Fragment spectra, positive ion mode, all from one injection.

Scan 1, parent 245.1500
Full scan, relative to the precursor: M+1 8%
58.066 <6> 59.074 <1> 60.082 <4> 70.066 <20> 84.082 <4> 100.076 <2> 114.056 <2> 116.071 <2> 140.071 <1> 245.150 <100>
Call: The ion is C11H21N2O4+. Likely class: Carboxylic acids and derivatives. Elutes at 10.0 min.
Annotated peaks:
- 245.150 = C11H21N2O4+ precursor
- 140.071 = C7H10NO2+
- 116.071 = C5H10NO2+
- 114.056 = C5H8NO2+
- 100.076 = C5H10NO+
- 84.082 = C5H10N+
- 70.066 = C4H8N+
- 60.082 = C3H10N+
- 58.066 = C3H8N+

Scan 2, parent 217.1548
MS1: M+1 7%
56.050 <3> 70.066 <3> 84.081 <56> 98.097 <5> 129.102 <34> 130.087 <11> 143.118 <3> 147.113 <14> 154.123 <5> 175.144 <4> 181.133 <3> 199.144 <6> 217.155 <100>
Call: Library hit: Lys-C4:0; C10H20N2O3; [M+H]+; CCCC(=O)NC(CCCCN)C(=O)O. Alternative with the same formula: C4:0 N-Acyl Lysine (CCCC(=O)NCCCCC(N)C(=O)O). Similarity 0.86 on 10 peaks. Elutes at 9.2 min.
Annotated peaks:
- 217.155 = C10H21N2O3+ precursor
- 199.144 = C10H19N2O2+ (H2O lost)
- 181.133 = C10H17N2O+ (2 H2O lost)
- 154.123 = C9H16NO+ (CH5NO2 lost)
- 147.113 = C6H15N2O2+ (C4H6O lost)
- 130.087 = C6H12NO2+ (C4H9NO lost)
- 129.102 = C6H13N2O+ (C4H8O2 lost)
- 84.081 = C5H10N+
- 56.050 = C3H6N+

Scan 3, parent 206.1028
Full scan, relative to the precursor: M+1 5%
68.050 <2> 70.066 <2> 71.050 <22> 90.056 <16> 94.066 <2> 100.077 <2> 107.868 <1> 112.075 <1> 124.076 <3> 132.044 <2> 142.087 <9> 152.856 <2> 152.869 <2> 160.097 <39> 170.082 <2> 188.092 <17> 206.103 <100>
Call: Likely formula C8H15NO5 ([M+H]+, ion C8H16NO5+). Likely class: Carboxylic acids and derivatives. Elutes at 9.6 min.
Possible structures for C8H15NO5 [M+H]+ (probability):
- 0.07 CC(C(O)O)N1CC(O)CC1C(=O)O
- 0.07 CC(C(=O)O)N1CC(O)C(O)C1CO
- 0.05 O=C(O)C1CC(O)CN1CC(O)CO
- 0.81 other
Annotated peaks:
- 206.103 = C8H16NO5+ precursor
- 188.092 = C8H14NO4+ (H2O lost)
- 170.082 = C8H12NO3+ (2 H2O lost)
- 160.097 = C7H14NO3+ (CH2O2 lost)
- 142.087 = C7H12NO2+ (CH2O2 + H2O lost)
- 124.076 = C7H10NO+ (CH6O4 lost)
- 100.077 = C5H10NO+
- 94.066 = C6H8N+
- 90.056 = C3H8NO2+
- 71.050 = C4H7O+
- 68.050 = C4H6N+

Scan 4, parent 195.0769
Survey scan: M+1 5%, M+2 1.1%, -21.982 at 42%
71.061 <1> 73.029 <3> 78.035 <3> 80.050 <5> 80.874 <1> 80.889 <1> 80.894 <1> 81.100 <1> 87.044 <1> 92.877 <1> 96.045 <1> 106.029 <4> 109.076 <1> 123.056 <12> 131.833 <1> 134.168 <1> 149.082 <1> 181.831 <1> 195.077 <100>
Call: Likely formula C9H11N2O3 ([M]+, ion C9H11N2O3+). Elutes at 10.6 min.
Possible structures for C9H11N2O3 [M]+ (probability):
- 0.46 3-(3-carbamoylpyridin-1-ium-1-yl)propanoic acid, NC(=O)c1ccc[n+](CCC(=O)O)c1
- 0.54 other
Annotated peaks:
- 195.077 = C9H11N2O3+ precursor
- 123.056 = C6H7N2O+ (C3H4O2 lost)
- 109.076 = C6H9N2+ (C3H2O3 lost)
- 106.029 = C6H4NO+ (C3H7NO2 lost)
- 96.045 = C5H6NO+ (C4H5NO2 lost)
- 87.044 = C4H7O2+
- 80.050 = C5H6N+
- 78.035 = C5H4N+
- 73.029 = C3H5O2+
- 71.061 = C3H7N2+

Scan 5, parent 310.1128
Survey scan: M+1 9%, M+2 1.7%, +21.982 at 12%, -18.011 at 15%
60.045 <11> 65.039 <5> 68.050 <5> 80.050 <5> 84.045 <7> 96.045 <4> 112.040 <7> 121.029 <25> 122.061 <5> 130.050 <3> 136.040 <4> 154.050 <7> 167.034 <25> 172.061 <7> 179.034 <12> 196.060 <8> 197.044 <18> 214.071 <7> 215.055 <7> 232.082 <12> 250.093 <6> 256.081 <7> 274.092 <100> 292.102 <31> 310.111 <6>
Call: [M+H]+ of N-acetylneuraminate (C11H19NO9); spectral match. OC(C(O)CO)C1OC(O)(C(=O)O)CC(O)C1N=C(C)O The isomer Aceneuramic acid (CC(=O)NC(C(O)CC(=O)C(=O)O)C(O)C(O)C(O)CO) fits about as well. (Organooxygen compounds). Elutes at 10.5 min.
Annotated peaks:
- 310.111 = C11H20NO9+ precursor
- 292.102 = C11H18NO8+ (H2O lost)
- 274.092 = C11H16NO7+ (2 H2O lost)
- 256.081 = C11H14NO6+ (3 H2O lost)
- 250.093 = C9H16NO7+ (C2H4O2 lost)
- 232.082 = C9H14NO6+ (C2H6O3 lost)
- 215.055 = C9H11O6+ (C2H9NO3 lost)
- 214.071 = C9H12NO5+ (C2H8O4 lost)
- 197.044 = C9H9O5+
- 196.060 = C9H10NO4+
- 179.034 = C9H7O4+
- 172.061 = C7H10NO4+
- 167.034 = C8H7O4+
- 154.050 = C7H8NO3+
- 136.040 = C7H6NO2+
- 130.050 = C5H8NO3+
- 122.061 = C7H8NO+
- 121.029 = C7H5O2+
- 112.040 = C5H6NO2+
- 96.045 = C5H6NO+
- 84.045 = C4H6NO+
- 68.050 = C4H6N+
- 60.045 = C2H6NO+

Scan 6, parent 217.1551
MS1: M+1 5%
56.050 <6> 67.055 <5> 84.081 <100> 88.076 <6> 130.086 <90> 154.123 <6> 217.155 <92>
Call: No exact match. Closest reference: N-Methyllysine, CNCCCCC(N)C(=O)O ([M+H]+ 161.1285), shifted by +56.0262 (+C3H4O). (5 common, 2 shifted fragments) Likely C10H20N2O3, observed as [M+H]+. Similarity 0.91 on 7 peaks. Elutes at 9.6 min.
Annotated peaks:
- 217.155 = C10H21N2O3+ precursor
- 154.123 = C9H16NO+ (CH5NO2 lost)
- 130.086 = C6H12NO2+ (C4H9NO lost)
- 84.081 = C5H10N+
- 67.055 = C5H7+
- 56.050 = C3H6N+

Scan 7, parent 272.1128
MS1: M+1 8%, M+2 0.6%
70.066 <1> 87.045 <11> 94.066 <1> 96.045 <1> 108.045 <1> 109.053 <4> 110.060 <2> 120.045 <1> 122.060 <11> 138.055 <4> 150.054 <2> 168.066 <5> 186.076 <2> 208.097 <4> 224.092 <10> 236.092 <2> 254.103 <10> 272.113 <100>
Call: Best ion formula, uncertain: C12H18NO6+. Elutes at 9.5 min.
Annotated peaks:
- 272.113 = C12H18NO6+ precursor
- 254.103 = C12H16NO5+ (H2O lost)
- 236.092 = C12H14NO4+ (2 H2O lost)
- 224.092 = C11H14NO4+ (CH4O2 lost)
- 208.097 = C11H14NO3+ (CH2O2 + H2O lost)
- 186.076 = C8H12NO4+ (C4H6O2 lost)
- 168.066 = C8H10NO3+
- 150.054 = C8H8NO2+
- 138.055 = C7H8NO2+
- 122.060 = C7H8NO+
- 120.045 = C7H6NO+
- 110.060 = C6H8NO+
- 109.053 = C6H7NO+•
- 108.045 = C6H6NO+
- 96.045 = C5H6NO+
- 94.066 = C6H8N+
- 87.045 = C4H7O2+
- 70.066 = C4H8N+

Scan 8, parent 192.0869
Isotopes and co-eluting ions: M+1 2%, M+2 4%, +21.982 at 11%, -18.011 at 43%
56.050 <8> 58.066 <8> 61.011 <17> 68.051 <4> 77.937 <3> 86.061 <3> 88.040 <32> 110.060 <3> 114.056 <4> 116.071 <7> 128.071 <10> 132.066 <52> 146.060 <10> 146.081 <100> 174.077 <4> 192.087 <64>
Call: Likely formula C7H13NO5 ([M+H]+, ion C7H14NO5+). Likely class: Carboxylic acids and derivatives. Elutes at 10.3 min.
Possible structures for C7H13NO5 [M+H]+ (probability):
- 0.19 2-(3-hydroxypropylamino)butanedioic acid, O=C(O)CC(NCCCO)C(=O)O
- 0.08 CC(CO)NC(CC(=O)O)C(=O)O
- 0.73 other
Annotated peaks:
- 192.087 = C7H14NO5+ precursor
- 174.077 = C7H12NO4+ (H2O lost)
- 146.081 = C6H12NO3+ (CH2O2 lost)
- 132.066 = C5H10NO3+ (C2H4O2 lost)
- 128.071 = C6H10NO2+ (CH2O2 + H2O lost)
- 116.071 = C5H10NO2+ (C2H4O3 lost)
- 88.040 = C3H6NO2+
- 68.051 = C4H6N+
- 58.066 = C3H8N+
- 56.050 = C3H6N+

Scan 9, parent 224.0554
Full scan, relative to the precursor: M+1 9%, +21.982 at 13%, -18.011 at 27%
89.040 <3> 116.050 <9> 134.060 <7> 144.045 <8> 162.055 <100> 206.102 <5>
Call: Likely formula C10H9NO5 ([M+H]+, ion C10H10NO5+). Elutes at 9.1 min.
Possible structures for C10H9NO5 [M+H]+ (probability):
- 0.45 2,3-dihydro-3,5-dihydroxy-2-oxo-3-indoleacetic acid, O=C(O)CC1(O)C(=O)Nc2ccc(O)cc21
- 0.55 other
Annotated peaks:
- 162.055 = C9H8NO2+ (CH2O3 lost)
- 144.045 = C9H6NO+ (CH4O4 lost)
- 134.060 = C8H8NO+ (C2H2O4 lost)
- 116.050 = C8H6N+

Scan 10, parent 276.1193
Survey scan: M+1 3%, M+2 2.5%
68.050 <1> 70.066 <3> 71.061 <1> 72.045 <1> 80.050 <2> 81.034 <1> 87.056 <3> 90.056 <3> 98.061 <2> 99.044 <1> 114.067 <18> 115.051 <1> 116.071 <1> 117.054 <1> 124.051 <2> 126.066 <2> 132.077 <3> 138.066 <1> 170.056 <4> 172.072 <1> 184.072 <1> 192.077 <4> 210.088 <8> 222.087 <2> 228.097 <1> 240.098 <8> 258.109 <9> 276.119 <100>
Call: The ion is C10H18N3O6+. Elutes at 10.2 min.
Annotated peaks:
- 276.119 = C10H18N3O6+ precursor
- 258.109 = C10H16N3O5+ (H2O lost)
- 240.098 = C10H14N3O4+ (2 H2O lost)
- 228.097 = C9H14N3O4+ (CH4O2 lost)
- 222.087 = C10H12N3O3+ (3 H2O lost)
- 210.088 = C9H12N3O3+ (CH6O3 lost)
- 192.077 = C9H10N3O2+ (CH8O4 lost)
- 184.072 = C7H10N3O3+ (C3H8O3 lost)
- 172.072 = C6H10N3O3+
- 170.056 = C6H8N3O3+
- 138.066 = C6H8N3O+
- 132.077 = C4H10N3O2+
- 126.066 = C5H8N3O+
- 124.051 = C5H6N3O+
- 115.051 = C4H7N2O2+
- 114.067 = C4H8N3O+
- 99.044 = C5H7O2+
- 98.061 = C5H8NO+
- 90.056 = C3H8NO2+
- 87.056 = C3H7N2O+
- 81.034 = C5H5O+
- 80.050 = C5H6N+
- 72.045 = C3H6NO+
- 71.061 = C3H7N2+
- 70.066 = C4H8N+
- 68.050 = C4H6N+

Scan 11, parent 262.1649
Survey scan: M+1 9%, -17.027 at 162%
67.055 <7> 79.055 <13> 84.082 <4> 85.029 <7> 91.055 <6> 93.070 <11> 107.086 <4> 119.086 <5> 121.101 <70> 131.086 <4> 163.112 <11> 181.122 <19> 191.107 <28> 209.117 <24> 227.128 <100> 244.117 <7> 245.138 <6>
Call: The ion is C12H24NO5+. Elutes at 9.5 min.
Annotated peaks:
- 245.138 = C12H21O5+ (NH3 lost)
- 227.128 = C12H19O4+ (H2O + NH3 lost)
- 209.117 = C12H17O3+ (2 H2O + NH3 lost)
- 191.107 = C12H15O2+ (H9NO3 lost)
- 181.122 = C11H17O2+ (CH7NO3 lost)
- 163.112 = C11H15O+ (CH9NO4 lost)
- 121.101 = C9H13+
- 119.086 = C9H11+
- 107.086 = C8H11+
- 93.070 = C7H9+
- 91.055 = C7H7+
- 85.029 = C4H5O2+
- 79.055 = C6H7+
- 67.055 = C5H7+

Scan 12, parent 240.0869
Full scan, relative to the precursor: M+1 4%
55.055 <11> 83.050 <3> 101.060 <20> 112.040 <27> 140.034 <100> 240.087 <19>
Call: The ion is C11H14NO5+. Likely class: Pyridines and derivatives. Elutes at 10.5 min.
Annotated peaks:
- 240.087 = C11H14NO5+ precursor
- 140.034 = C6H6NO3+
- 112.040 = C5H6NO2+
- 101.060 = C5H9O2+
- 55.055 = C4H7+

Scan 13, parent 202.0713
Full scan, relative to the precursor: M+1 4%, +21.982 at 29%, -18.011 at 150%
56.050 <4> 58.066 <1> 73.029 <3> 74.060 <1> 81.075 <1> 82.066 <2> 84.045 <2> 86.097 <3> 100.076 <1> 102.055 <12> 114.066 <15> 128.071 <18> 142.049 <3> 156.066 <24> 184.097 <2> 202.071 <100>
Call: The ion is C8H12NO5+. Likely class: Carboxylic acids and derivatives. Elutes at 9.4 min.
Annotated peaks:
- 202.071 = C8H12NO5+ precursor
- 156.066 = C7H10NO3+ (CH2O2 lost)
- 142.049 = C6H8NO3+ (C2H4O2 lost)
- 128.071 = C6H10NO2+ (C2H2O3 lost)
- 102.055 = C4H8NO2+
- 86.097 = C5H12N+
- 84.045 = C4H6NO+
- 82.066 = C5H8N+
- 73.029 = C3H5O2+
- 56.050 = C3H6N+

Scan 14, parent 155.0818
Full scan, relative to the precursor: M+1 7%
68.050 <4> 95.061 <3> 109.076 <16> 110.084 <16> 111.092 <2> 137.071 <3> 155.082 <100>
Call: The ion is C7H11N2O2+. Elutes at 9.1 min.
Possible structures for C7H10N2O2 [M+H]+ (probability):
- 0.09 2-(3,5-dimethylimidazol-4-yl)acetic acid, Cc1ncn(C)c1CC(=O)O
- 0.03 2-(2,3-dimethylimidazol-4-yl)acetic acid, Cc1ncc(CC(=O)O)n1C
- 0.88 other
Annotated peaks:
- 155.082 = C7H11N2O2+ precursor
- 137.071 = C7H9N2O+ (H2O lost)
- 111.092 = C6H11N2+ (CO2 lost)
- 109.076 = C6H9N2+ (CH2O2 lost)
- 95.061 = C5H7N2+ (C2H4O2 lost)
- 68.050 = C4H6N+ (C3H5NO2 lost)

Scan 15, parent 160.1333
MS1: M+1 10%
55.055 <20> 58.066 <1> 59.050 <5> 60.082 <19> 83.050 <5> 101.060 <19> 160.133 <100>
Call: The ion is C8H18NO2+. Elutes at 9.8 min.
Annotated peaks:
- 160.133 = C8H18NO2+ precursor
- 101.060 = C5H9O2+ (C3H9N lost)
- 83.050 = C5H7O+ (C3H11NO lost)
- 60.082 = C3H10N+
- 59.050 = C3H7O+
- 58.066 = C3H8N+
- 55.055 = C4H7+

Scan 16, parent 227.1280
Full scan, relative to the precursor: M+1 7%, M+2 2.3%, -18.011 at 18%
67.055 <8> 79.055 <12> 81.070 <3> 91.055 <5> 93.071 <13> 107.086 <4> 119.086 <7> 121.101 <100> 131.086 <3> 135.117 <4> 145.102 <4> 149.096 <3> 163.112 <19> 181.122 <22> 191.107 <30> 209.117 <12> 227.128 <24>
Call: Level 3: related to the [M+H]+ ion of 2-Methyl-3-methoxy-4-phenylbutyric acid, COC(Cc1ccccc1)C(C)C(=O)O, with +H2O (+18.0106 Da). 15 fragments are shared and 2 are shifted. That gives C12H19O4+. Suggests water added: a hydrated form, or a less dehydrated ion of the same compound. The scaffold is a hypothesis. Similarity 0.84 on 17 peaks. Co-elutes with scan 11, which gives this ion as a fragment: possibly formed in the source. Elutes at 9.5 min.
Annotated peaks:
- 227.128 = C12H19O4+ precursor
- 209.117 = C12H17O3+ (H2O lost)
- 191.107 = C12H15O2+ (2 H2O lost)
- 181.122 = C11H17O2+ (CH2O2 lost)
- 163.112 = C11H15O+ (CH2O2 + H2O lost)
- 149.096 = C10H13O+ (C2H6O3 lost)
- 145.102 = C11H13+ (CH6O4 lost)
- 135.117 = C10H15+ (C2H4O4 lost)
- 131.086 = C10H11+ (C2H8O4 lost)
- 121.101 = C9H13+
- 119.086 = C9H11+
- 107.086 = C8H11+
- 93.071 = C7H9+
- 91.055 = C7H7+
- 81.070 = C6H9+
- 79.055 = C6H7+
- 67.055 = C5H7+

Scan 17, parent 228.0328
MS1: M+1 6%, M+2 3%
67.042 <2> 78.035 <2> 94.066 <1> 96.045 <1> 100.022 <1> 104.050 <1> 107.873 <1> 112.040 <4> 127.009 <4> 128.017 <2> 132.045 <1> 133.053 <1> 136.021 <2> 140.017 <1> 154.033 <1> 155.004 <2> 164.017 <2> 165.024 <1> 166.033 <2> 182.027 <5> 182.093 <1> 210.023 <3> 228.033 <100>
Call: Likely formula C9H9NO4S ([M+H]+, ion C9H10NO4S+). Elutes at 9.3 min.
Annotated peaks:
- 228.033 = C9H10NO4S+ precursor
- 210.023 = C9H8NO3S+ (H2O lost)
- 182.027 = C8H8NO2S+ (CH2O2 lost)
- 166.033 = C8H8NOS+ (CH2O3 lost)
- 165.024 = C8H7NOS+•
- 164.017 = C8H6NOS+ (CH2O2 + H2O lost)
- 155.004 = C6H5NO2S+•
- 154.033 = C7H8NOS+ (C2H2O3 lost)
- 140.017 = C6H6NOS+ (C3H4O3 lost)
- 136.021 = C7H6NS+ (C2H4O4 lost)
- 133.053 = C8H7NO+•
- 132.045 = C8H6NO+ (CH4O3S lost)
- 128.017 = C5H6NOS+
- 127.009 = C5H5NOS+•
- 112.040 = C5H6NO2+
- 104.050 = C7H6N+
- 100.022 = C4H6NS+
- 96.045 = C5H6NO+
- 94.066 = C6H8N+
- 78.035 = C5H4N+

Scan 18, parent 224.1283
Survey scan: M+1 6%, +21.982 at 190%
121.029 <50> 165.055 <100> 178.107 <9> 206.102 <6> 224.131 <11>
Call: The ion is C12H18NO3+. Likely class: Benzene and substituted derivatives. Elutes at 10.6 min.
Annotated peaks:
- 224.131 = C12H18NO3+ precursor
- 165.055 = C9H9O3+ (C3H9N lost)
- 121.029 = C7H5O2+

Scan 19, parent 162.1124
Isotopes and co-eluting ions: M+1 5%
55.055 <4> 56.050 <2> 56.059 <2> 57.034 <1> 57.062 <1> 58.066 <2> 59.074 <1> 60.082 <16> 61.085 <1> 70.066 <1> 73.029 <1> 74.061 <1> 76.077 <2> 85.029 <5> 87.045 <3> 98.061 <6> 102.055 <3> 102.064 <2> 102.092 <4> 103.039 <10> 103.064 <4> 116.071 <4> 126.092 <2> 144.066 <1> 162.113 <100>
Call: The ion is C7H16NO3+. Likely class: Organonitrogen compounds. Elutes at 10.1 min.
Annotated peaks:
- 162.113 = C7H16NO3+ precursor
- 126.092 = C7H12NO+ (2 H2O lost)
- 116.071 = C5H10NO2+ (C2H6O lost)
- 103.039 = C4H7O3+ (C3H9N lost)
- 102.092 = C5H12NO+ (C2H4O2 lost)
- 102.055 = C4H8NO2+ (C3H8O lost)
- 98.061 = C5H8NO+ (C2H8O2 lost)
- 87.045 = C4H7O2+ (C3H9NO lost)
- 85.029 = C4H5O2+ (C3H11NO lost)
- 76.077 = C3H10NO+ (C4H6O2 lost)
- 74.061 = C3H8NO+ (C4H8O2 lost)
- 73.029 = C3H5O2+ (C4H11NO lost)
- 70.066 = C4H8N+ (C3H8O3 lost)
- 60.082 = C3H10N+
- 58.066 = C3H8N+
- 57.034 = C3H5O+
- 56.050 = C3H6N+
- 55.055 = C4H7+

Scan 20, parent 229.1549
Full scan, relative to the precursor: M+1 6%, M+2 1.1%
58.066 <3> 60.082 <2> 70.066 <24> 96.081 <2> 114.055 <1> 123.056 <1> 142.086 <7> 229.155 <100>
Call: The ion is C11H21N2O3+. Elutes at 9.6 min.
Possible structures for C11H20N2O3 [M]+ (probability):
- 0.30 Tmap, CC(C(=O)N1CCCC1C(=O)[O-])[N+](C)(C)C
- 0.70 other
Annotated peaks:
- 229.155 = C11H21N2O3+ precursor
- 142.086 = C7H12NO2+ (C4H9NO lost)
- 123.056 = C6H7N2O+
- 114.055 = C5H8NO2+
- 96.081 = C6H10N+
- 70.066 = C4H8N+
- 60.082 = C3H10N+
- 58.066 = C3H8N+

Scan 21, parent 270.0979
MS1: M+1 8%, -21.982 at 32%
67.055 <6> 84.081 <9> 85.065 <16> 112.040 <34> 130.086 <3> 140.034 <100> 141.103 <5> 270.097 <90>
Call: Best ion formula, uncertain: C12H16NO6+. Elutes at 10.6 min.
Annotated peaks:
- 270.097 = C12H16NO6+ precursor
- 140.034 = C6H6NO3+
- 112.040 = C5H6NO2+
- 85.065 = C5H9O+
- 84.081 = C5H10N+
- 67.055 = C5H7+

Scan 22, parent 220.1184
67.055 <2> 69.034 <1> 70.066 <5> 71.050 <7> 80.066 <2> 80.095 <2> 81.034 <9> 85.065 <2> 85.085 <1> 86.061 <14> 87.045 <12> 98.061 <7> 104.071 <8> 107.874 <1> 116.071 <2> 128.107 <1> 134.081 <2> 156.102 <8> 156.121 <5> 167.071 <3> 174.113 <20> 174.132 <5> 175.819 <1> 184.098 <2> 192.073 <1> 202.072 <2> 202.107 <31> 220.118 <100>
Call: Likely formula C9H17NO5 ([M+H]+, ion C9H18NO5+). Elutes at 10.1 min.
Annotated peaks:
- 220.118 = C9H18NO5+ precursor
- 202.107 = C9H16NO4+ (H2O lost)
- 184.098 = C9H14NO3+ (2 H2O lost)
- 174.113 = C8H16NO3+ (CH2O2 lost)
- 167.071 = C9H11O3+ (2 H2O + NH3 lost)
- 156.102 = C8H14NO2+ (CH2O2 + H2O lost)
- 134.081 = C5H12NO3+ (C4H6O2 lost)
- 128.107 = C7H14NO+ (C2H4O4 lost)
- 116.071 = C5H10NO2+
- 104.071 = C4H10NO2+
- 98.061 = C5H8NO+
- 87.045 = C4H7O2+
- 86.061 = C4H8NO+
- 85.065 = C5H9O+
- 81.034 = C5H5O+
- 71.050 = C4H7O+
- 70.066 = C4H8N+
- 69.034 = C4H5O+
- 67.055 = C5H7+

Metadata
Sample origin: Homo sapiens
MS platform: Thermo Q Exactive HF hybrid Orbitrap
Study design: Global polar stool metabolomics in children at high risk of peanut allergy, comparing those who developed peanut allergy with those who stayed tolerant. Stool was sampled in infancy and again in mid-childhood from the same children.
Clinical group: not peanut allergic (tolerant)
Material: feces
This injection: allergic infant: Tolerant 8 yrs; chromatography: HILIC; SeQuant ZIC-pHILIC (150 x 2.1 mm,5um)
Data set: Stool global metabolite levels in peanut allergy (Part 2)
